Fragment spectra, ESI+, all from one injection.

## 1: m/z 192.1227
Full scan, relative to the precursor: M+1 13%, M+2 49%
45.034 21 C2H5O+ (loss of C6H13NO3)
57.972 15
60.081 30 C3H10N+ (loss of C5H8O4)
87.875 17
119.966 17
146.117 27 C7H16NO2+ (loss of CH2O2)
176.976 16
192.122 100 precursor
What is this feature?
Ion formula C8H18NO4+; adduct and structure open. Confidence 0.92. It comes off at 5.2 min. CE 50.

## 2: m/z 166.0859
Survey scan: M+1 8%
79.055 1 C6H7+ (loss of C3H5NO2)
93.070 3 C7H9+ (loss of C2H3NO2)
103.054 10 C8H7+ (loss of CH5NO2)
107.049 2 C7H7O+ (loss of C2H5NO)
120.081 100 C8H10N+ (loss of CH2O2)
120.118 1
131.050 2 C9H7O+ (loss of H2O + NH3)
166.086 2 precursor
Identity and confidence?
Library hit: Phenylalanine; C9H11NO2; [M+H]+; c1cccc(CC(N)C(=O)O)c1. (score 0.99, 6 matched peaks). It comes off at 5.2 min. CE 50.

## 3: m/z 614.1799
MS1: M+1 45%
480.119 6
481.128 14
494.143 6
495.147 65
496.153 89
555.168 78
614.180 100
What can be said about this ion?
Unknown. It comes off at 5.1 min. CE 50.

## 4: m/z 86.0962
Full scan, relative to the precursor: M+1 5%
41.039 21 C3H5+ (loss of C2H7N)
42.034 18 C2H4N+ (loss of C3H8)
43.054 32 C3H7+ (loss of C2H5N)
44.049 100 C2H6N+ (loss of C3H6)
59.049 2
69.070 5 C5H9+ (loss of NH3)
69.101 1
86.096 98 precursor
Which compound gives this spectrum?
Ion formula C5H12N+; adduct and structure open. May be an in-source fragment. Confidence 1.00. It comes off at 5.2 min. CE 50.

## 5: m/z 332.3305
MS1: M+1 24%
58.065 38 C3H8N+
91.054 100 C7H7+
240.239 2
240.268 24 C16H34N+ (loss of C7H8)
332.331 77 precursor
What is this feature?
[M]+ of C23H42N: Benzyl-dimethyl-tetradecylammonium, CCCCCCCCCCCCCC[N+](C)(C)Cc1ccccc1, or an isomer much like it. Confidence 0.97. It comes off at 5.2 min. CE 50.
Structure candidates for C23H42N [M]+, most likely first: 0.97 Benzyl-dimethyl-tetradecylammonium, CCCCCCCCCCCCCC[N+](C)(C)Cc1ccccc1; 0.03 not listed

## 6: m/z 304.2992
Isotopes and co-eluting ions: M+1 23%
58.065 37 C3H8N+
91.054 100 C7H7+
212.237 27 C14H30N+ (loss of C7H8)
304.299 60 precursor
What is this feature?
[M]+ of C21H38N: Benzododecinium, CCCCCCCCCCCC[N+](C)(C)Cc1ccccc1, or an isomer much like it. Confidence 0.97. It comes off at 5.2 min. CE 50.
Structure candidates for C21H38N [M]+, most likely first: 0.97 Benzododecinium, CCCCCCCCCCCC[N+](C)(C)Cc1ccccc1; 0.03 not listed

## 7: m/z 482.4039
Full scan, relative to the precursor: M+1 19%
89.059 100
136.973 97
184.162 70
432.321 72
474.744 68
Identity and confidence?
Unknown. It comes off at 5.2 min. CE 50.

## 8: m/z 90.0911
44.049 100 C2H6N+ (loss of C2H6O)
72.081 28 C4H10N+ (loss of H2O)
90.091 28 precursor
Best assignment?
Ion C4H12NO+, likely [M+H]+ of C4H11NO; structure open. Confidence 0.99. It comes off at 5.1 min. CE 50.
Structure candidates for C4H11NO [M+H]+, most likely first: 0.38 Dimethylethanolamine, CN(C)CCO; 0.12 2-(ethylamino)ethanol, CCNCCO; 0.04 3-(methylamino)propan-1-ol, CNCCCO; 0.46 not listed

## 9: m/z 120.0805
67.970 7
70.079 6
102.091 10
103.054 33 C8H7+ (loss of NH3)
120.081 100 precursor
What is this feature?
Ion formula C8H10N+; adduct and structure open. May be an in-source fragment. Confidence 1.00. It comes off at 5.2 min. CE 50.

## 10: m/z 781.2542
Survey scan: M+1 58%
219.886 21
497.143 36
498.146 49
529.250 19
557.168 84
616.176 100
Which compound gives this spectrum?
Not annotated. It comes off at 5.1 min. CE 50.

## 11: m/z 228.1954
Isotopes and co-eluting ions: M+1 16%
67.054 98 C5H7+ (loss of C8H19NO2)
81.070 48 C6H9+ (loss of C7H17NO2)
95.085 100 C7H11+ (loss of C6H15NO2)
Which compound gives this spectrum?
Ion formula C13H26NO2+; adduct and structure open. Confidence 1.00. It comes off at 5.1 min. CE 50.

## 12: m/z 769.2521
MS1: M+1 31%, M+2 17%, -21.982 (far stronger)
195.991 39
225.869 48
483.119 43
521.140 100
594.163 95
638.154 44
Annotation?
Unknown. It comes off at 5.1 min. CE 50.

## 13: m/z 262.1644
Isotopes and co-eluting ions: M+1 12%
57.033 2
59.049 12 C3H7O+
59.073 1
60.081 8 C3H10N+
85.028 100 C4H5O2+ (loss of C8H19NO3)
144.102 3
145.050 11 C6H9O4+ (loss of C6H15NO)
185.081 1
262.165 26 precursor
Identity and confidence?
acylcarnitine; CAR 5:0;O; C12H23NO5; [M+H]+. It comes off at 5.2 min. CE 50.

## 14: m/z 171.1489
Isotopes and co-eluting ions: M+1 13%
46.065 85 C2H8N+ (loss of C7H11NO)
57.070 23 C4H9+ (loss of C5H10N2O)
72.044 100 C3H6NO+ (loss of C6H13N)
89.071 52 C3H9N2O+ (loss of C6H10)
125.098 90
127.056 30
157.810 25
164.905 24
171.150 37 precursor
Annotation?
Ion C9H19N2O+, likely [M+H]+ of C9H18N2O; structure open. Likely class: Organic carbonic acids and derivatives. Confidence 0.96. It comes off at 5.1 min. CE 50.
Structure candidates for C9H18N2O [M+H]+, most likely first: 0.33 3-Cyclohexyl-1,1-dimethylurea, CN(C)C(=O)NC1CCCCC1; 0.67 not listed

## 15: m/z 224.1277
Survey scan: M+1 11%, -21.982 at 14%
56.928 15
60.081 72 C3H10N+ (loss of C9H8O3)
64.988 16
119.049 46 C8H7O+ (loss of C4H11NO2)
123.044 100 C7H7O2+ (loss of C5H11NO)
165.055 39 C9H9O3+ (loss of C3H9N)
179.787 19
198.821 15
Best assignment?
Ion formula C12H18NO3+; adduct and structure open. Likely class: Carboxylic acids and derivatives. Confidence 1.00. It comes off at 5.2 min. CE 50.

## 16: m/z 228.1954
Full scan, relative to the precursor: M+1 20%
81.070 58 C6H9+ (loss of C7H17NO2)
95.086 100 C7H11+ (loss of C6H15NO2)
219.883 40
Best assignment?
Ion formula C13H26NO2+; adduct and structure open. Confidence 1.00. It comes off at 5.2 min. CE 50.

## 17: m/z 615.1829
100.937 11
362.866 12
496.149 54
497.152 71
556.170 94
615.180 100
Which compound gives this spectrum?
No annotation. It comes off at 5.1 min. CE 50.

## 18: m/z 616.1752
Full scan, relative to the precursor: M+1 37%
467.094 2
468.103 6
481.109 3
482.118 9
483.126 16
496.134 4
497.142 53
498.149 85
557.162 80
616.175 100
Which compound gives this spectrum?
No annotation. It comes off at 5.1 min. CE 50.

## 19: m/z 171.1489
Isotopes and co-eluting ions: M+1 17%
46.065 89 C2H8N+ (loss of C7H11NO)
55.054 51 C4H7+ (loss of C5H12N2O)
65.943 25
72.044 100 C3H6NO+ (loss of C6H13N)
83.086 48 C6H11+ (loss of C3H8N2O)
89.071 77 C3H9N2O+ (loss of C6H10)
141.942 22
171.149 76 precursor
What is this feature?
[M+H]+ of C9H18N2O: 3-Cyclohexyl-1,1-dimethylurea, CN(C)C(=O)NC1CCCCC1. Likely class: Organic carbonic acids and derivatives. Confidence 0.92. It comes off at 5.2 min. CE 50.
Structure candidates for C9H18N2O [M+H]+, most likely first: 0.92 3-Cyclohexyl-1,1-dimethylurea, CN(C)C(=O)NC1CCCCC1; 0.08 not listed

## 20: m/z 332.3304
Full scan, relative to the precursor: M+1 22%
58.065 41 C3H8N+
91.054 100 C7H7+
240.268 25 C16H34N+ (loss of C7H8)
332.331 76 precursor
Annotation?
[M]+ of C23H42N: Benzyl-dimethyl-tetradecylammonium, CCCCCCCCCCCCCC[N+](C)(C)Cc1ccccc1, or an isomer much like it. Confidence 0.97. It comes off at 5.1 min. CE 50.
Structure candidates for C23H42N [M]+, most likely first: 0.97 Benzyl-dimethyl-tetradecylammonium, CCCCCCCCCCCCCC[N+](C)(C)Cc1ccccc1; 0.03 not listed

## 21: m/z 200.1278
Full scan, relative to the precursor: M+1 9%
67.054 7 C5H7+ (loss of C5H11NO3)
70.065 9 C4H8N+ (loss of C6H10O3)
88.076 7 C4H10NO+ (loss of C6H8O2)
93.947 5
95.049 13 C6H7O+ (loss of C4H11NO2)
136.113 7
182.117 19 C10H16NO2+ (loss of H2O)
200.128 100 precursor
What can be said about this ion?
Ion C10H18NO3+, likely [M+H]+ of C10H17NO3; structure open. Confidence 0.95. It comes off at 5.1 min. CE 50.

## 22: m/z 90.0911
44.049 100 C2H6N+ (loss of C2H6O)
63.009 8
64.005 8
70.102 8
72.081 28 C4H10N+ (loss of H2O)
90.091 19 precursor
Best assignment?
Ion C4H12NO+, likely [M+H]+ of C4H11NO; structure open. Confidence 0.92. It comes off at 5.2 min. CE 50.
Structure candidates for C4H11NO [M+H]+, most likely first: 0.11 Dimethylethanolamine, CN(C)CCO; 0.89 not listed

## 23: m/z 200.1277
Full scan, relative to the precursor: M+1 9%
45.059 6
67.054 6 C5H7+ (loss of C5H11NO3)
70.065 11 C4H8N+ (loss of C6H10O3)
88.076 12 C4H10NO+ (loss of C6H8O2)
95.049 12 C6H7O+ (loss of C4H11NO2)
109.857 7
136.112 11 C9H14N+ (loss of CH2O2 + H2O)
140.107 6 C8H14NO+ (loss of C2H4O2)
182.118 19 C10H16NO2+ (loss of H2O)
200.128 100 precursor
Identity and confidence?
Ion C10H18NO3+, likely [M+H]+ of C10H17NO3; structure open. Confidence 0.95. It comes off at 5.2 min. CE 50.

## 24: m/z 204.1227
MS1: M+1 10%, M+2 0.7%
57.033 1
60.081 14 C3H10N+ (loss of C6H8O4)
85.028 100 C4H5O2+ (loss of C5H13NO2)
144.102 3
145.049 6 C6H9O4+ (loss of C3H9N)
204.123 16 precursor
Which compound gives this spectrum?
Ion formula C9H18NO4+; adduct and structure open. Likely class: Carboxylic acids and derivatives. Confidence 1.00. It comes off at 5.2 min. CE 50.

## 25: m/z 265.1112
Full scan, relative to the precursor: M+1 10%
54.067 15
81.044 19 C4H5N2+ (loss of C8H12N2OS)
122.071 100 C6H8N3+ (loss of C6H9NOS)
144.048 32 C6H10NOS+ (loss of C6H7N3)
150.133 13
What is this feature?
Ion formula C12H17N4OS+; adduct and structure open. Likely class: Diazines. Confidence 1.00. It comes off at 5.2 min. CE 50.

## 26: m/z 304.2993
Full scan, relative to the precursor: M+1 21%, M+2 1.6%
58.065 31 C3H8N+
91.054 100 C7H7+
212.237 18 C14H30N+ (loss of C7H8)
265.902 2
304.299 55 precursor
What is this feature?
[M]+ of C21H38N: Benzododecinium, CCCCCCCCCCCC[N+](C)(C)Cc1ccccc1, or an isomer much like it. Likely class: Benzene and substituted derivatives. Confidence 0.97. It comes off at 5.1 min. CE 50.
Structure candidates for C21H38N [M]+, most likely first: 0.97 Benzododecinium, CCCCCCCCCCCC[N+](C)(C)Cc1ccccc1; 0.03 not listed

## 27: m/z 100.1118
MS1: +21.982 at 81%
55.054 29 C4H7+ (loss of C2H7N)
83.086 32 C6H11+ (loss of NH3)
93.022 24
100.112 100 precursor
What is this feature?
Ion formula C6H14N+; adduct and structure open. Confidence 1.00. It comes off at 5.2 min. CE 50.

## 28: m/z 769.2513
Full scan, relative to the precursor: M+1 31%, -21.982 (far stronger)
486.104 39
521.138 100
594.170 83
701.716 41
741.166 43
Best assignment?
No confident match or formula. It comes off at 5.2 min. CE 50.

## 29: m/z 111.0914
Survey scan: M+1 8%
70.065 22 C4H8N+ (loss of C2H3N)
83.061 5 C4H7N2+ (loss of C2H4)
111.091 100 precursor
What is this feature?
Ion formula C6H11N2+; adduct and structure open. Confidence 1.00. It comes off at 5.2 min. CE 50.

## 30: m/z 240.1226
58.065 100 C3H8N+ (loss of C9H10O4)
59.073 77
98.976 19
109.028 34 C6H5O2+ (loss of C6H13NO2)
240.124 49 precursor
Best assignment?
Ion formula C12H18NO4+; adduct and structure open. Confidence 0.98. It comes off at 5.1 min. CE 50.

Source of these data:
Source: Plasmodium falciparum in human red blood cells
Acquired on: Thermo Orbitrap Exploris 240
This injection: dose: 41 µM; material: red blood cells; health: infected; time: 8 h; strain: PfD7-GFP; chromatography: HILIC; Atlantis Premier BEH Z-HILIC (100 x 2.1mm, 1.7um)
Data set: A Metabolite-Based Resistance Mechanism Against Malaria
